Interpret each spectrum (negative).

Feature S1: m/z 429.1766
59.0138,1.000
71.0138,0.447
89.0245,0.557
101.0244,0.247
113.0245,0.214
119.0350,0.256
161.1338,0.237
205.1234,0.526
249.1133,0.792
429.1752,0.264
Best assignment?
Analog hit: 12:4+3O fatty acyl hexoside | O=C(O)CC1CCC(=O)C1CC=CCCOC1OC(CO)C(O)C(O)C1O | [M-H]- | delta +42.0106 | +C2H2O. That gives C20H30O10 ([M-H]-). Reads as an acetyl group added. The scaffold is a hypothesis. Collision energy 27.5.
Annotated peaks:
  429.1752 precursor
  249.1133 C14H17O4- (C6H12O6 lost)
  205.1234 C13H17O2-
  119.0350 C4H7O4-
  113.0245 C5H5O3-
  101.0244 C4H5O3-
  89.0245 C3H5O3-
  71.0138 C3H3O2-
  59.0138 C2H3O2-

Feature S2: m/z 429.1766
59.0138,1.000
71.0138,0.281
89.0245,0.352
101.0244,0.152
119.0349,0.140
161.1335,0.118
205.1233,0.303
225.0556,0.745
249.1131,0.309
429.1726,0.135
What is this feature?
C20H29O10-; most likely C20H30O10 as [M-H]-. No structure assigned. (p = 0.96). Collision energy 27.5.
Chance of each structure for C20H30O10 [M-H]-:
  CC(C=CC(=O)O)=CC=CCC(OC1OC(CO)C(O)C(O)C1O)C(C)CC(=O)O (0.40)
  other (0.60)
Annotated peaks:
  429.1726 precursor
  249.1131 C14H17O4- (C6H12O6 lost)
  225.0556 C14H9O3-
  205.1233 C13H17O2-
  161.1335 C12H17-
  119.0349 C4H7O4-
  101.0244 C4H5O3-
  89.0245 C3H5O3-
  71.0138 C3H3O2-
  59.0138 C2H3O2-

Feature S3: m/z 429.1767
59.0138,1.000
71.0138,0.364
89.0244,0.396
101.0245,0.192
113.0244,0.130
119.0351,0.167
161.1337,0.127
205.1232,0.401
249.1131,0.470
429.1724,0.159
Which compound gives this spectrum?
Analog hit: 12:4+3O fatty acyl hexoside | O=C(O)CC1CCC(=O)C1CC=CCCOC1OC(CO)C(O)C(O)C1O | [M-H]- | delta +42.0106 | +C2H2O. Likely C20H30O10, observed as [M-H]-. Probably an acetyl group added; the site is not known. The scaffold is a hypothesis. Collision energy 27.5.
Annotated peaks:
  429.1724 precursor
  249.1131 C14H17O4- (C6H12O6 lost)
  205.1232 C13H17O2-
  119.0351 C4H7O4-
  113.0244 C5H5O3-
  101.0245 C4H5O3-
  89.0244 C3H5O3-
  71.0138 C3H3O2-
  59.0138 C2H3O2-

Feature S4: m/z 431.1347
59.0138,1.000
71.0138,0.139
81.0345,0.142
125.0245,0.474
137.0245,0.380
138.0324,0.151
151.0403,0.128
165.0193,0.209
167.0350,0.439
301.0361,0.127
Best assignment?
Ion formula C22H23O9-; adduct and structure open. (p = 0.95). Collision energy 27.5.
Annotated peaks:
  301.0361 C15H9O7- (C7H14O2 lost)
  167.0350 C8H7O4-
  165.0193 C8H5O4-
  151.0403 C8H7O3-
  138.0324 C7H6O3-•
  137.0245 C7H5O3-
  125.0245 C6H5O3-
  81.0345 C5H5O-
  71.0138 C3H3O2-
  59.0138 C2H3O2-

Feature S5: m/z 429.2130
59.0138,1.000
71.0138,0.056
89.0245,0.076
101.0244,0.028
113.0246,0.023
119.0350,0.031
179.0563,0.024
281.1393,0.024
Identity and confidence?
C21H33O9-; most likely C21H34O9 as [M-H]-. No structure assigned. (p = 0.74). Collision energy 27.5.
Annotated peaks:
  89.0245 C3H5O3-
  71.0138 C3H3O2-
  59.0138 C2H3O2-

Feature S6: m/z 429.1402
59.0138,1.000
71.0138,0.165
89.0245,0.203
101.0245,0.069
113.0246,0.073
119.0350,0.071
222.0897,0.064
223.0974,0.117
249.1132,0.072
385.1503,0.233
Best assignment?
C19H25O11-; most likely C19H26O11 as [M-H]-. No structure assigned. (p = 0.92). Collision energy 27.5.
Annotated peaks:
  385.1503 C18H25O9- (CO2 lost)
  249.1132 C14H17O4- (C5H8O7 lost)
  223.0974 C12H15O4-
  119.0350 C4H7O4-
  113.0246 C5H5O3-
  101.0245 C4H5O3-
  89.0245 C3H5O3-
  71.0138 C3H3O2-
  59.0138 C2H3O2-

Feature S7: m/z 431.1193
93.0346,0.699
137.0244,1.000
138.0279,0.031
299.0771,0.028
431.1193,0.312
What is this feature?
C18H23O12-; most likely C18H24O12 as [M-H]-. No structure assigned. (p = 0.99). Collision energy 27.5.
Chance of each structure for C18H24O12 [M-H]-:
  O=C(OC1OC(COC2OCC(O)C(O)C2O)C(O)C(O)C1O)c1ccc(O)cc1 (in silico) (0.06)
  O=C(O)c1ccc(OC2OC(COC3OCC(O)(CO)C3O)C(O)C(O)C2O)cc1 (0.04)
  Apiosylglucosyl 4-hydroxybenzoate, O=C(OC1OC(COC2OCC(O)(CO)C2O)C(O)C(O)C1O)c1ccc(O)cc1 (0.04)
  O=C(O)c1ccc(OC2OC(COC3OCC(O)C(O)C3O)C(O)C(O)C2O)cc1 (in silico) (0.03)
  other (0.83)
Annotated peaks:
  431.1193 precursor
  137.0244 C7H5O3-
  93.0346 C6H5O-

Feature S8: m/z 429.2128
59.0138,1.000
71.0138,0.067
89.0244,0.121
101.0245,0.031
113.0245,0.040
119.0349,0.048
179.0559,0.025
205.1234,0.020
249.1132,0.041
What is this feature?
C21H33O9-; most likely C21H34O9 as [M-H]-. No structure assigned. (p = 0.74). Collision energy 27.5.
Annotated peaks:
  249.1132 C14H17O4- (C7H16O5 lost)
  119.0349 C4H7O4-
  113.0245 C5H5O3-
  89.0244 C3H5O3-
  71.0138 C3H3O2-
  59.0138 C2H3O2-

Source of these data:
Source given for the study: Biancaea decapetala
Instrument: Q Exactive
Study: Reference metabolome of Biancaea decapetala, several tissues, redundant spectra removed
